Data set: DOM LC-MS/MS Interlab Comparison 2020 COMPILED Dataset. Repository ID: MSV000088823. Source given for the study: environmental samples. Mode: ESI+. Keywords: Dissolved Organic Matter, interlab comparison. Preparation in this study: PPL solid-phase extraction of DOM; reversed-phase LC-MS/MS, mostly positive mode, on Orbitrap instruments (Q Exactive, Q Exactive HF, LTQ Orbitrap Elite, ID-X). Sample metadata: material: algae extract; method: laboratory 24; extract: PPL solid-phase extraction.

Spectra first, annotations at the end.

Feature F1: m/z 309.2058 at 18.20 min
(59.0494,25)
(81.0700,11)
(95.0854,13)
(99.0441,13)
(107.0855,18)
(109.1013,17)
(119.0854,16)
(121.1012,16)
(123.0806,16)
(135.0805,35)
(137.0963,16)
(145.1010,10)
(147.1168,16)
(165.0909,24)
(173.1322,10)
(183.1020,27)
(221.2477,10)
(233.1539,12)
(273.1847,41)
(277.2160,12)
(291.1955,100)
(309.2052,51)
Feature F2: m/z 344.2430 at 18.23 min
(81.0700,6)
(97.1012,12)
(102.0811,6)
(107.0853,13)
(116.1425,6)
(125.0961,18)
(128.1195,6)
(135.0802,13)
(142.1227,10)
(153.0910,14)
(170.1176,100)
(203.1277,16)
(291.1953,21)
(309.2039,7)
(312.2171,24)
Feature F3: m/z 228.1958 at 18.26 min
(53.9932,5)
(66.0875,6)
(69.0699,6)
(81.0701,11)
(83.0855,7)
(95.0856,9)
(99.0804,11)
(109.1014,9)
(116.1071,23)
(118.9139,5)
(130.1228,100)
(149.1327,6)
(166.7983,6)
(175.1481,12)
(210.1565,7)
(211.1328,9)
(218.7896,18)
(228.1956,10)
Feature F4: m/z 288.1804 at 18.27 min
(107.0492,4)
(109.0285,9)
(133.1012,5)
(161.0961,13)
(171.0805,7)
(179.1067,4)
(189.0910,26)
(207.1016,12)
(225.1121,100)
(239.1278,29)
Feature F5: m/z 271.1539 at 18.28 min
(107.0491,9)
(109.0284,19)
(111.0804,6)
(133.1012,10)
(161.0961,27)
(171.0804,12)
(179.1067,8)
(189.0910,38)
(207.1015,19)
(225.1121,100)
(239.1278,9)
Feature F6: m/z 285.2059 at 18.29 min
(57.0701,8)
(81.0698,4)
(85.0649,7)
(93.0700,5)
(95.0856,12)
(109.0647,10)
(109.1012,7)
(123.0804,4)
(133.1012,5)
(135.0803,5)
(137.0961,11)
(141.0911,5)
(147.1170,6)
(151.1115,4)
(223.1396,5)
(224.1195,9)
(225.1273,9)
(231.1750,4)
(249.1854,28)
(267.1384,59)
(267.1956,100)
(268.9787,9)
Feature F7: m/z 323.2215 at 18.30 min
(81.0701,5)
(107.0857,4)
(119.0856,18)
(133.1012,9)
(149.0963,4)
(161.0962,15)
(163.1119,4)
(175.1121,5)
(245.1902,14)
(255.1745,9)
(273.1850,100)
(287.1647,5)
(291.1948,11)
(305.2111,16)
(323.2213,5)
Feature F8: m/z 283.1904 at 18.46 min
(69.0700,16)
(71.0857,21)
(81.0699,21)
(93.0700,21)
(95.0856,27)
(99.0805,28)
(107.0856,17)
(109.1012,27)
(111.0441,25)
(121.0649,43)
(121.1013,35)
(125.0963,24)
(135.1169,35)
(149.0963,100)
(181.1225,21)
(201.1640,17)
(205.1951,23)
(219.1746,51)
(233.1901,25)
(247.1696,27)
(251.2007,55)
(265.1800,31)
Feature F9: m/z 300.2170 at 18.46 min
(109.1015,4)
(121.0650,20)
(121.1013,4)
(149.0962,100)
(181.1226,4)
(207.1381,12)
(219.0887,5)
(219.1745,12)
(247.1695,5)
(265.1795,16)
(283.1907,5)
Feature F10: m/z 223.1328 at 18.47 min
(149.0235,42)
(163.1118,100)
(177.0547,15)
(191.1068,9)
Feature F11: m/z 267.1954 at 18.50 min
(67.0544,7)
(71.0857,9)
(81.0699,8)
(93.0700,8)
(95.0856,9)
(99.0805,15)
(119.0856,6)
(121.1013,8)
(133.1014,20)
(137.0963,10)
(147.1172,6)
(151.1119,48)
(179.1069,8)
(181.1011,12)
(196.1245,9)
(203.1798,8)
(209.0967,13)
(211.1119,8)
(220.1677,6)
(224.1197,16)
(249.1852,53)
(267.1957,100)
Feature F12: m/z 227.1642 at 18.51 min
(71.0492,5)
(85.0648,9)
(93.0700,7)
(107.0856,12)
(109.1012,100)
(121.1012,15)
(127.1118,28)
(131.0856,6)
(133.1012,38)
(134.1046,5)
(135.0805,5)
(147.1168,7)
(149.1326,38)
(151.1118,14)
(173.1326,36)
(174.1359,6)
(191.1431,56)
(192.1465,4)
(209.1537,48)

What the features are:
F1 (309.2058): Fragment formulas: 291.1955 C18H27O3+, 273.1847 C18H25O2+, 183.1020 C10H15O3+, 135.0805 C9H11O+. Composition C18H29O4+; not identified further. Estimated probability 0.99.
F2 (344.2430): Fragment formulas: 312.2171 C17H30NO4+, 291.1953 C18H27O3+, 170.1176 C9H16NO2+. Composition C18H34NO5+; not identified further. Estimated probability 0.99.
F3 (228.1958): Assigned ions: 175.1481 C13H19+, 130.1228 C7H16NO+, 116.1071 C6H14NO+, 81.0701 C6H9+. Composition C13H26NO2+; not identified further. Estimated probability 1.00.
F4 (288.1804): Composition C14H26NO5+; not identified further.
F5 (271.1539): Peaks explained: 225.1121 C12H17O4+, 189.0910 C12H13O2+, 161.0961 C11H13O+. Composition C14H23O5+; not identified further. Estimated probability 0.99.
F6 (285.2059): Main product ions: 267.1956 C16H27O3+, 249.1854 C16H25O2+, 137.0961 C9H13O+, 109.0647 C7H9O+, 95.0856 C7H11+, 57.0701 C4H9+. Ion C16H29O4+, likely [M+H]+ of C16H28O4; structure open. Estimated probability 0.95.
F7 (323.2215): Peaks explained: 305.2111 C19H29O3+, 273.1850 C18H25O2+, 119.0856 C9H11+. Composition C19H31O4+; not identified further. Estimated probability 1.00.
F8 (283.1904): Composition C16H27O4+; not identified further. Estimated probability 0.99.
F9 (300.2170): Composition C16H30NO4+; not identified further.
F10 (223.1328): Peaks explained: 191.1068 C12H15O2+, 163.1118 C11H15O+. Ion C13H19O3+, likely [M+H]+ of C13H18O3; structure open. Estimated probability 0.96.
F11 (267.1954): Composition C16H27O3+; not identified further.
F12 (227.1642): Level 3: related to the [M+H]+ ion of 7-methylidene-10-oxo-4-propan-2-ylundec-5-enoic acid, C=C(C=CC(CCC(=O)O)C(C)C)CCC(C)=O, with -C2H2 (-26.0157 Da). 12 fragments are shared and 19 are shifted. So [M+H]+ of C13H22O3. The formula is firmer than the structure.
